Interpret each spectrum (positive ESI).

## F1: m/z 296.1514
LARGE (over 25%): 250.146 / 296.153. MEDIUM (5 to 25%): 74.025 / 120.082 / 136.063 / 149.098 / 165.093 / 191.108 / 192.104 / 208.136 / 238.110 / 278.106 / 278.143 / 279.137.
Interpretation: Ion C15H22NO5+, likely [M+H]+ of C15H21NO5; structure open. Retention time: 3.6 min.
Peak formulas, by exact mass: 74.025: C2H4NO2+; 120.082: C8H10N+; 149.098: C10H13O+; 165.093: C10H13O2+; 191.108: C12H15O2+; 192.104: C11H14NO2+; 208.136: C12H18NO2+ loss of C3H4O3; 238.110: C12H16NO4+ loss of C3H6O; 250.146: C14H20NO3+ loss of CH2O2; 278.143: C15H20NO4+ loss of H2O; 296.153: C15H22NO5+ (precursor)

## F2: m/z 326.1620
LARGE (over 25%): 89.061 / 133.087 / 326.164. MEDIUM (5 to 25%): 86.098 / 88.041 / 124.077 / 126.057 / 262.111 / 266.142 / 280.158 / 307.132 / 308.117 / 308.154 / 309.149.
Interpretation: Ion C16H24NO6+, likely [M+H]+ of C16H23NO6; structure open. Retention time: 3.6 min.
Peak formulas, by exact mass: 86.098: C5H12N+; 88.041: C3H6NO2+; 89.061: C4H9O2+; 124.077: C7H10NO+; 126.057: C6H8NO2+; 262.111: C14H16NO4+ loss of C2H8O2; 266.142: C14H20NO4+ loss of C2H4O2; 280.158: C15H22NO4+ loss of CH2O2; 308.154: C16H22NO5+ loss of H2O; 326.164: C16H24NO6+ (precursor)

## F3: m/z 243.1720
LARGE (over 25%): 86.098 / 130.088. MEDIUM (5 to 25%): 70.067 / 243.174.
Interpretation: Ion C12H23N2O3+, likely [M+H]+ of C12H22N2O3; structure open. Class: Carboxylic acids and derivatives. Retention time: 3.6 min.
Peak formulas, by exact mass: 70.067: C4H8N+; 86.098: C5H12N+; 130.088: C6H12NO2+; 243.174: C12H23N2O3+ (precursor)

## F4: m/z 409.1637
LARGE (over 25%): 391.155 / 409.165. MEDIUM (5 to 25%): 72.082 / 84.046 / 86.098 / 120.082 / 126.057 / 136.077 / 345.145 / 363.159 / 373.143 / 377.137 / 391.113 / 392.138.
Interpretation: Formula only (level 4): C19H24N2O8, [M+H]+. Retention time: 3.7 min.
Peak formulas, by exact mass: 72.082: C4H10N+; 84.046: C4H6NO+; 86.098: C5H12N+; 120.082: C8H10N+; 126.057: C6H8NO2+; 136.077: C8H10NO+; 345.145: C15H23NO8+•; 363.159: C18H23N2O6+ loss of CH2O2; 373.143: C19H21N2O6+ loss of 2 H2O; 377.137: C18H21N2O7+ loss of CH4O; 391.155: C19H23N2O7+ loss of H2O; 392.138: C19H22NO8+ loss of NH3; 409.165: C19H25N2O8+ (precursor)

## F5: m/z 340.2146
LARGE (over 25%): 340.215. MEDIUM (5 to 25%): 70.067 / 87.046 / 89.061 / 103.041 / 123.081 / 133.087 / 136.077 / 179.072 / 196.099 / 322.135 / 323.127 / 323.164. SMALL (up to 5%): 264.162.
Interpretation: The ion is C18H30NO5+. Retention time: 3.7 min.
Peak formulas, by exact mass: 70.067: C4H8N+; 87.046: C4H7O2+; 103.041: C4H7O3+; 136.077: C8H10NO+; 179.072: C10H11O3+; 196.099: C10H14NO3+; 264.162: C15H22NO3+ loss of C3H8O2; 340.215: C18H30NO5+ (precursor)

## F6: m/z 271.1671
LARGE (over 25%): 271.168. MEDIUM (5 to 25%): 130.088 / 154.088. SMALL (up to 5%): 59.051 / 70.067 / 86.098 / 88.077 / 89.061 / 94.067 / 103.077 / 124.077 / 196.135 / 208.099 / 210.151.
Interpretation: Tentative composition C13H23N2O4+. Retention time: 3.7 min.
Peak formulas, by exact mass: 59.051: C3H7O+; 70.067: C4H8N+; 86.098: C5H12N+; 88.077: C4H10NO+; 89.061: C4H9O2+; 94.067: C6H8N+; 103.077: C5H11O2+; 124.077: C7H10NO+; 130.088: C6H12NO2+; 154.088: C8H12NO2+; 196.135: C11H18NO2+ loss of C2H5NO2; 208.099: C11H14NO3+ loss of C2H9NO; 210.151: C12H20NO2+ loss of CH3NO2; 271.168: C13H23N2O4+ (precursor)

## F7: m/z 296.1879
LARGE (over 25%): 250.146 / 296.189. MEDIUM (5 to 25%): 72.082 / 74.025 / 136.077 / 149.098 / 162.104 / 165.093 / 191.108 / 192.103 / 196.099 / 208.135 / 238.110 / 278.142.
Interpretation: The ion is C16H26NO4+. Retention time: 3.7 min.
Peak formulas, by exact mass: 72.082: C4H10N+; 74.025: C2H4NO2+; 136.077: C8H10NO+; 149.098: C10H13O+; 165.093: C10H13O2+; 191.108: C12H15O2+; 192.103: C11H14NO2+; 196.099: C10H14NO3+; 208.135: C12H18NO2+ loss of C4H8O2; 238.110: C12H16NO4+ loss of C4H10; 250.146: C14H20NO3+ loss of C2H6O; 296.189: C16H26NO4+ (precursor)

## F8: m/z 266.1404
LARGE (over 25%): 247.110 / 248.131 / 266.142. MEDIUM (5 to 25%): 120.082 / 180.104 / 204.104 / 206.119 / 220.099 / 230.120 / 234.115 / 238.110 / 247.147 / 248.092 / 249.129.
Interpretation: The ion is C14H20NO4+. Retention time: 3.8 min.
Peak formulas, by exact mass: 120.082: C8H10N+; 180.104: C10H14NO2+ loss of C4H6O2; 204.104: C12H14NO2+ loss of C2H6O2; 206.119: C12H16NO2+ loss of C2H4O2; 220.099: C12H14NO3+ loss of C2H6O; 230.120: C14H16NO2+ loss of 2 H2O; 234.115: C13H16NO3+ loss of CH4O; 238.110: C12H16NO4+ loss of C2H4; 248.131: C14H18NO3+ loss of H2O; 266.142: C14H20NO4+ (precursor)

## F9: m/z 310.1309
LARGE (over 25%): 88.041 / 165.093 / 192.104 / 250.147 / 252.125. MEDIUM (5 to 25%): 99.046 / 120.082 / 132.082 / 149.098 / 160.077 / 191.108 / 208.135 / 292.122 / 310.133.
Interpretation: The ion is C15H20NO6+. Retention time: 3.8 min.
Peak formulas, by exact mass: 88.041: C3H6NO2+; 99.046: C5H7O2+; 120.082: C8H10N+; 132.082: C9H10N+; 149.098: C10H13O+; 160.077: C10H10NO+; 165.093: C10H13O2+; 191.108: C12H15O2+; 192.104: C11H14NO2+; 208.135: C12H18NO2+; 252.125: C13H18NO4+ loss of C2H2O2; 292.122: C15H18NO5+ loss of H2O; 310.133: C15H20NO6+ (precursor)

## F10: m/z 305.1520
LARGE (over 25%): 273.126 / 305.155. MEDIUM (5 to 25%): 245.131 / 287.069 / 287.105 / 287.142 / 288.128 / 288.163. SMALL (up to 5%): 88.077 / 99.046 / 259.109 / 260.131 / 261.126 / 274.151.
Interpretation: The ion is C16H21N2O4+. Retention time: 3.8 min.
Peak formulas, by exact mass: 88.077: C4H10NO+; 99.046: C5H7O2+; 245.131: C14H17N2O2+ loss of C2H4O2; 260.131: C15H18NO3+ loss of CH3NO; 261.126: C14H17N2O3+ loss of C2H4O; 273.126: C15H17N2O3+ loss of CH4O; 287.142: C16H19N2O3+ loss of H2O; 305.155: C16H21N2O4+ (precursor)

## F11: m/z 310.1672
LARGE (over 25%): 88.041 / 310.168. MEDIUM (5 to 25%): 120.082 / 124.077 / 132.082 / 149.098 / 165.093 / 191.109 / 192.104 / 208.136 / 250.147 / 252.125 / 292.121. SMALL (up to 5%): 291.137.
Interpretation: The ion is C16H24NO5+. Retention time: 3.9 min.
Peak formulas, by exact mass: 88.041: C3H6NO2+; 120.082: C8H10N+; 124.077: C7H10NO+; 132.082: C9H10N+; 149.098: C10H13O+; 165.093: C10H13O2+; 191.109: C12H15O2+; 192.104: C11H14NO2+; 208.136: C12H18NO2+; 250.147: C14H20NO3+ loss of C2H4O2; 252.125: C13H18NO4+ loss of C3H6O; 310.168: C16H24NO5+ (precursor)

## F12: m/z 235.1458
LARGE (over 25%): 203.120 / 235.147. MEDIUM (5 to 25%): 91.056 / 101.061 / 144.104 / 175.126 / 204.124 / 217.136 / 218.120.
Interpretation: Ion C13H19N2O2+, likely [M+H]+ of C13H18N2O2; structure open. Retention time: 3.9 min.
Peak formulas, by exact mass: 91.056: C7H7+; 101.061: C5H9O2+; 144.104: C7H14NO2+ loss of C6H5N; 175.126: C11H15N2+ loss of C2H4O2; 203.120: C12H15N2O+ loss of CH4O; 217.136: C13H17N2O+ loss of H2O; 218.120: C13H16NO2+ loss of NH3; 235.147: C13H19N2O2+ (precursor)

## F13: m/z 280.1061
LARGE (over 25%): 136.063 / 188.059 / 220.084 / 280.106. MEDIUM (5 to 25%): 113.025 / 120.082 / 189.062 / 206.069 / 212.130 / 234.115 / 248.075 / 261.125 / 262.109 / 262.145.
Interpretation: Ion C11H14N5O4+, likely [M+H]+ of C11H13N5O4; structure open. Retention time: 4.0 min.
Candidates for C11H13N5O4 [M+H]+, with the chance of each: 17% COC(=O)CC(Nc1ncnc2nc[nH]c12)C(=O)OC (in silico); 83% not listed
Peak formulas, by exact mass: 113.025: C5H5O3+; 120.082: C8H10N+; 136.063: C5H6N5+; 188.059: C8H6N5O+ loss of C3H8O3; 206.069: C8H8N5O2+ loss of C3H6O2; 220.084: C9H10N5O2+ loss of C2H4O2; 280.106: C11H14N5O4+ (precursor)

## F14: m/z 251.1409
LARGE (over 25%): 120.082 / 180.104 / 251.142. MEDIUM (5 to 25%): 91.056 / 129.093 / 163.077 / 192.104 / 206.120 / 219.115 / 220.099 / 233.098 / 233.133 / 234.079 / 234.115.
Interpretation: The ion is C13H19N2O3+. Retention time: 4.0 min.
Peak formulas, by exact mass: 91.056: C7H7+; 120.082: C8H10N+; 129.093: C7H13O2+; 163.077: C10H11O2+ loss of C3H8N2O; 180.104: C10H14NO2+ loss of C3H5NO; 192.104: C11H14NO2+ loss of C2H5NO; 206.120: C12H16NO2+ loss of CH3NO; 219.115: C12H15N2O2+ loss of CH4O; 220.099: C12H14NO3+ loss of CH5N; 234.115: C13H16NO3+ loss of NH3; 251.142: C13H19N2O3+ (precursor)

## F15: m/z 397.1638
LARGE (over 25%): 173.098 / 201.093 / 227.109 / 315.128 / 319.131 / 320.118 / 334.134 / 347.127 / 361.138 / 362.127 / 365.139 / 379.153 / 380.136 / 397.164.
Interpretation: Ion C18H25N2O8+; neutral C18H24N2O8, RDBE 8; structure open. Retention time: 4.0 min.
Peak formulas, by exact mass: 173.098: C12H13O+; 201.093: C13H13O2+; 227.109: C15H15O2+; 319.131: C16H19N2O5+ loss of C2H6O3; 347.127: C17H19N2O6+ loss of CH6O2; 362.127: C18H20NO7+ loss of H2O + NH3; 365.139: C17H21N2O7+ loss of CH4O; 379.153: C18H23N2O7+ loss of H2O; 380.136: C18H22NO8+ loss of NH3; 397.164: C18H25N2O8+ (precursor)

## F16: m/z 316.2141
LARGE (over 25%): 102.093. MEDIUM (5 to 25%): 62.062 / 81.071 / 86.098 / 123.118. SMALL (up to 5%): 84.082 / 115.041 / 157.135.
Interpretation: Ion C16H30NO5+, likely [M+H]+ of C16H29NO5; structure open. Retention time: 4.1 min.
Candidates for C16H29NO5 [M+H]+, with the chance of each: 10% COC(=O)CCC(=O)OCCN1C(C)(C)CC(O)CC1(C)C; 4% CC1(C)CC(OC(=O)CCCC(=O)O)CC(C)(C)N1CCO (in silico); 4% COC(=O)CCC(=O)OC1CC(C)(C)N(CCO)C(C)(C)C1 (in silico); 82% not listed
Peak formulas, by exact mass: 62.062: C2H8NO+; 81.071: C6H9+; 84.082: C5H10N+; 86.098: C5H12N+; 102.093: C5H12NO+; 115.041: C5H7O3+; 123.118: C9H15+

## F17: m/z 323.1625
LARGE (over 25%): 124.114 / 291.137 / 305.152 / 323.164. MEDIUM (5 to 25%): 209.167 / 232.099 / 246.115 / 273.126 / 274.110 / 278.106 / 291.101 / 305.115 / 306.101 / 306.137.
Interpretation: Tentative composition C16H23N2O5+. Retention time: 4.1 min.
Peak formulas, by exact mass: 124.114: C8H14N+; 209.167: C12H21N2O+; 232.099: C13H14NO3+ loss of C3H9NO2; 246.115: C14H16NO3+ loss of C2H7NO2; 273.126: C15H17N2O3+ loss of CH6O2; 274.110: C15H16NO4+ loss of CH7NO; 278.106: C14H16NO5+ loss of C2H7N; 291.137: C15H19N2O4+ loss of CH4O; 305.152: C16H21N2O4+ loss of H2O; 306.137: C16H20NO5+ loss of NH3; 323.164: C16H23N2O5+ (precursor)

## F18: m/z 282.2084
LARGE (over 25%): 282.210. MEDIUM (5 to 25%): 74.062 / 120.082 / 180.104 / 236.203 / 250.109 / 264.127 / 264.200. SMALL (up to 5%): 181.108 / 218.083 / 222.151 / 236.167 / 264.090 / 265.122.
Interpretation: The ion is C16H28NO3+. Retention time: 4.1 min.
Peak formulas, by exact mass: 74.062: C3H8NO+; 120.082: C8H10N+; 180.104: C10H14NO2+; 222.151: C13H20NO2+ loss of C3H8O; 236.167: C14H22NO2+ loss of C2H6O; 236.203: C15H26NO+ loss of CH2O2; 264.200: C16H26NO2+ loss of H2O; 282.210: C16H28NO3+ (precursor)

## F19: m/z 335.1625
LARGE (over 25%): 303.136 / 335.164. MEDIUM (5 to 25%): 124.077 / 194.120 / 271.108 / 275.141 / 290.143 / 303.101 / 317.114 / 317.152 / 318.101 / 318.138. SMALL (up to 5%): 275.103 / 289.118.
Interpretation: The ion is C17H23N2O5+. Retention time: 4.1 min.
Peak formulas, by exact mass: 124.077: C7H10NO+; 194.120: C11H16NO2+; 275.141: C15H19N2O3+ loss of C2H4O2; 290.143: C16H20NO4+ loss of CH3NO; 303.136: C16H19N2O4+ loss of CH4O; 317.152: C17H21N2O4+ loss of H2O; 318.138: C17H20NO5+ loss of NH3; 335.164: C17H23N2O5+ (precursor)

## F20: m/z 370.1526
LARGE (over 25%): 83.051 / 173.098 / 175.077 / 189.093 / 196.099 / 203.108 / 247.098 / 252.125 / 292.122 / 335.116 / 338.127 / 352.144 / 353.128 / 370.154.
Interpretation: The ion is C17H24NO8+. Retention time: 4.1 min.
Peak formulas, by exact mass: 83.051: C5H7O+; 173.098: C12H13O+; 175.077: C11H11O2+; 189.093: C12H13O2+; 196.099: C10H14NO3+; 203.108: C13H15O2+; 252.125: C13H18NO4+; 292.122: C15H18NO5+ loss of C2H6O3; 335.116: C17H19O7+ loss of H2O + NH3; 338.127: C16H20NO7+ loss of CH4O; 352.144: C17H22NO7+ loss of H2O; 353.128: C17H21O8+ loss of NH3; 370.154: C17H24NO8+ (precursor)

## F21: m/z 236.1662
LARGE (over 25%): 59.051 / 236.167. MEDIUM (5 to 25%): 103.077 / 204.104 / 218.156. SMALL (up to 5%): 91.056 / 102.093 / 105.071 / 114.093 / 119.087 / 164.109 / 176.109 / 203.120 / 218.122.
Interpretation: The ion is C14H22NO2+. Retention time: 4.2 min.
Peak formulas, by exact mass: 59.051: C3H7O+; 91.056: C7H7+; 102.093: C5H12NO+; 103.077: C5H11O2+; 105.071: C8H9+; 114.093: C6H12NO+; 119.087: C9H11+; 164.109: C10H14NO+ loss of C4H8O; 176.109: C11H14NO+ loss of C3H8O; 218.156: C14H20NO+ loss of H2O; 236.167: C14H22NO2+ (precursor)

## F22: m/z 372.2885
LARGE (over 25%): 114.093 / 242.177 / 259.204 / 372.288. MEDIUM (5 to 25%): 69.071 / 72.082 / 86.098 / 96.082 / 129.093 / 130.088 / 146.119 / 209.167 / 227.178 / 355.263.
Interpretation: Ion C19H38N3O4+, likely [M+H]+ of C19H37N3O4; structure open. Retention time: 4.2 min.
Peak formulas, by exact mass: 69.071: C5H9+; 72.082: C4H10N+; 86.098: C5H12N+; 96.082: C6H10N+; 114.093: C6H12NO+; 129.093: C7H13O2+; 130.088: C6H12NO2+; 146.119: C7H16NO2+; 209.167: C12H21N2O+; 227.178: C12H23N2O2+; 242.177: C13H24NO3+; 259.204: C13H27N2O3+; 355.263: C19H35N2O4+ loss of NH3; 372.288: C19H38N3O4+ (precursor)

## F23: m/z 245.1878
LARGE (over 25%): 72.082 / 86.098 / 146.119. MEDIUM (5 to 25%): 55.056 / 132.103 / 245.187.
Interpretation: Ion C12H25N2O3+, likely [M+H]+ of C12H24N2O3; structure open. Retention time: 4.2 min.
Peak formulas, by exact mass: 55.056: C4H7+; 72.082: C4H10N+; 86.098: C5H12N+; 132.103: C6H14NO2+; 146.119: C7H16NO2+ loss of C5H9NO; 245.187: C12H25N2O3+ (precursor)

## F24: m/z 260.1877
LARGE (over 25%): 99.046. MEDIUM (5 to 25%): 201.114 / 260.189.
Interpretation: The ion is C13H26NO4+. Retention time: 4.3 min.
Candidates for C13H26NO4 [M]+, with the chance of each: 9% [4-carboxy-3-(3-methylbutanoyloxy)butyl]-trimethylazanium, CC(C)CC(=O)OC(CC[N+](C)(C)C)CC(=O)O; 5% (4-carboxy-3-pentanoyloxybutyl)-trimethylazanium, CCCCC(=O)OC(CC[N+](C)(C)C)CC(=O)O; 86% not listed
Peak formulas, by exact mass: 99.046: C5H7O2+; 201.114: C10H17O4+ loss of C3H9N; 260.189: C13H26NO4+ (precursor)

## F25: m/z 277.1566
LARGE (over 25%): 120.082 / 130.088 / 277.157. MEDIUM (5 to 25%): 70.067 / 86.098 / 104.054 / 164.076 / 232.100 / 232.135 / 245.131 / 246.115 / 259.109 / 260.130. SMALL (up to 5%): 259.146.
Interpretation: Ion C15H21N2O3+, likely [M+H]+ of C15H20N2O3; structure open. Retention time: 4.3 min.
Peak formulas, by exact mass: 70.067: C4H8N+; 86.098: C5H12N+; 120.082: C8H10N+; 130.088: C6H12NO2+; 232.100: C13H14NO3+ loss of C2H7N; 232.135: C14H18NO2+ loss of CH3NO; 245.131: C14H17N2O2+ loss of CH4O; 246.115: C14H16NO3+ loss of CH5N; 259.146: C15H19N2O2+ loss of H2O; 260.130: C15H18NO3+ loss of NH3; 277.157: C15H21N2O3+ (precursor)

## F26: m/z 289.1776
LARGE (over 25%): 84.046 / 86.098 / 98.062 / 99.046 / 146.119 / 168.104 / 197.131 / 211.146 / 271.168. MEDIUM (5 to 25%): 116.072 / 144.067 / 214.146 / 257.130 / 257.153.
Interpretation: Ion C13H25N2O5+, likely [M+H]+ of C13H24N2O5; structure open. Retention time: 4.3 min.
Peak formulas, by exact mass: 84.046: C4H6NO+; 86.098: C5H12N+; 98.062: C5H8NO+; 99.046: C5H7O2+; 116.072: C5H10NO2+; 144.067: C6H10NO3+; 146.119: C7H16NO2+; 168.104: C9H14NO2+; 197.131: C10H17N2O2+ loss of C3H8O3; 211.146: C11H19N2O2+ loss of C2H6O3; 214.146: C11H20NO3+ loss of C2H5NO2; 257.153: C12H21N2O4+ loss of CH4O; 271.168: C13H23N2O4+ loss of H2O

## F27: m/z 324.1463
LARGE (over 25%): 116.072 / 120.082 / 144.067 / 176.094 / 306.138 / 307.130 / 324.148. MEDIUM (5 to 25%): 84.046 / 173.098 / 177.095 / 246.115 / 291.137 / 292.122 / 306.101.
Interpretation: The ion is C16H22NO6+. Retention time: 4.4 min.
Peak formulas, by exact mass: 84.046: C4H6NO+; 116.072: C5H10NO2+; 120.082: C8H10N+; 144.067: C6H10NO3+; 173.098: C12H13O+; 176.094: C7H14NO4+; 246.115: C14H16NO3+ loss of C2H6O3; 292.122: C15H18NO5+ loss of CH4O; 306.138: C16H20NO5+ loss of H2O; 324.148: C16H22NO6+ (precursor)

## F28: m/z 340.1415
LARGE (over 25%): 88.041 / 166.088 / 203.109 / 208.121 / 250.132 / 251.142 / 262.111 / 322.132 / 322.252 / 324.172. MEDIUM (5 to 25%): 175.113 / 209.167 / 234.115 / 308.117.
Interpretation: Ion C16H22NO7+, likely [M+H]+ of C16H21NO7; structure open. Retention time: 4.4 min.
Peak formulas, by exact mass: 88.041: C3H6NO2+; 166.088: C9H12NO2+; 175.113: C12H15O+; 203.109: C13H15O2+; 208.121: C8H18NO5+; 234.115: C13H16NO3+; 262.111: C14H16NO4+ loss of C2H6O3; 308.117: C15H18NO6+ loss of CH4O; 322.132: C16H20NO6+ loss of H2O

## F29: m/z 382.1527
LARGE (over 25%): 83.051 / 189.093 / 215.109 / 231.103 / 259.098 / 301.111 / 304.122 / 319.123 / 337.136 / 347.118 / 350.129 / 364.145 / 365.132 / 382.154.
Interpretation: The ion is C18H24NO8+. Retention time: 4.4 min.
Peak formulas, by exact mass: 83.051: C5H7O+; 189.093: C12H13O2+; 215.109: C14H15O2+; 231.103: C14H15O3+; 301.111: C17H17O5+ loss of CH7NO3; 304.122: C16H18NO5+ loss of C2H6O3; 347.118: C18H19O7+ loss of H2O + NH3; 364.145: C18H22NO7+ loss of H2O; 382.154: C18H24NO8+ (precursor)

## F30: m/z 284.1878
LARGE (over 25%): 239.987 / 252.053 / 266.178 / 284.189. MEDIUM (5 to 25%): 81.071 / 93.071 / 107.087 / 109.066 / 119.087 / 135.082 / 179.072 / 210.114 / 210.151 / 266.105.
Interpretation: The ion is C15H26NO4+. Retention time: 4.4 min.
Peak formulas, by exact mass: 81.071: C6H9+; 93.071: C7H9+; 107.087: C8H11+; 109.066: C7H9O+; 119.087: C9H11+; 210.114: C11H16NO3+ loss of C4H10O; 210.151: C12H20NO2+ loss of C3H6O2; 266.178: C15H24NO3+ loss of H2O; 284.189: C15H26NO4+ (precursor)

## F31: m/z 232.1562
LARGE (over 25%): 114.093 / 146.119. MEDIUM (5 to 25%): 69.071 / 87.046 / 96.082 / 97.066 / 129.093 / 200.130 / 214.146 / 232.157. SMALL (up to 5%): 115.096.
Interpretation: The ion is C11H22NO4+. Retention time: 4.4 min.
Peak formulas, by exact mass: 69.071: C5H9+; 87.046: C4H7O2+; 96.082: C6H10N+; 97.066: C6H9O+; 114.093: C6H12NO+; 129.093: C7H13O2+; 146.119: C7H16NO2+ loss of C4H6O2; 200.130: C10H18NO3+ loss of CH4O; 214.146: C11H20NO3+ loss of H2O; 232.157: C11H22NO4+ (precursor)

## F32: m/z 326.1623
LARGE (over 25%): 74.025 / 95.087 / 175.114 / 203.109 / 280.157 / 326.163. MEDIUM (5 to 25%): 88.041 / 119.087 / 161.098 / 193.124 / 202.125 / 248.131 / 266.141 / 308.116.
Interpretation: Level 3: related to the [M+H]+ ion of 3-Pyrrolidineacetic acid, 2-carboxy-4-[(1Z,3E,5R)-5-carboxy-1-methyl-1,3-hexadien-1-yl]-, (2S,3S,4S)-, CC(=CC=CC(C)C(=O)O)C1CNC(C(=O)O)C1CC(=O)O, with +CH2 (+14.0157 Da). 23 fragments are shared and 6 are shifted. Likely C16H23NO6, observed as [M+H]+. The link is tentative. Retention time: 4.4 min.
Peak formulas, by exact mass: 88.041: C3H6NO2+; 95.087: C7H11+; 119.087: C9H11+; 161.098: C11H13O+; 175.114: C12H15O+; 193.124: C12H17O2+; 202.125: C13H16NO+; 203.109: C13H15O2+; 248.131: C14H18NO3+ loss of C2H6O3; 266.141: C14H20NO4+ loss of C2H4O2; 280.157: C15H22NO4+ loss of CH2O2; 326.163: C16H24NO6+ (precursor)

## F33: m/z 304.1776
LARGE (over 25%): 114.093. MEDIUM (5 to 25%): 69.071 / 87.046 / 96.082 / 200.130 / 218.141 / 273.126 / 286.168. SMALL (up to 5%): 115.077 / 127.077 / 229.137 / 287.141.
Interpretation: Ion C14H26NO6+, likely [M+H]+ of C14H25NO6; structure open. Retention time: 4.5 min.
Peak formulas, by exact mass: 69.071: C5H9+; 87.046: C4H7O2+; 96.082: C6H10N+; 114.093: C6H12NO+; 115.077: C6H11O2+; 127.077: C7H11O2+; 200.130: C10H18NO3+; 218.141: C10H20NO4+ loss of C4H6O2; 286.168: C14H24NO5+ loss of H2O

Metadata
Listed for the study as a whole: Synechococcus, environmental samples
Mass spectrometer: Q Exactive
Method: Pos mode, MS2
Material: marine DOM
Dataset: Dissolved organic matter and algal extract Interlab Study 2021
Tags: Marine water, Phytoplankton
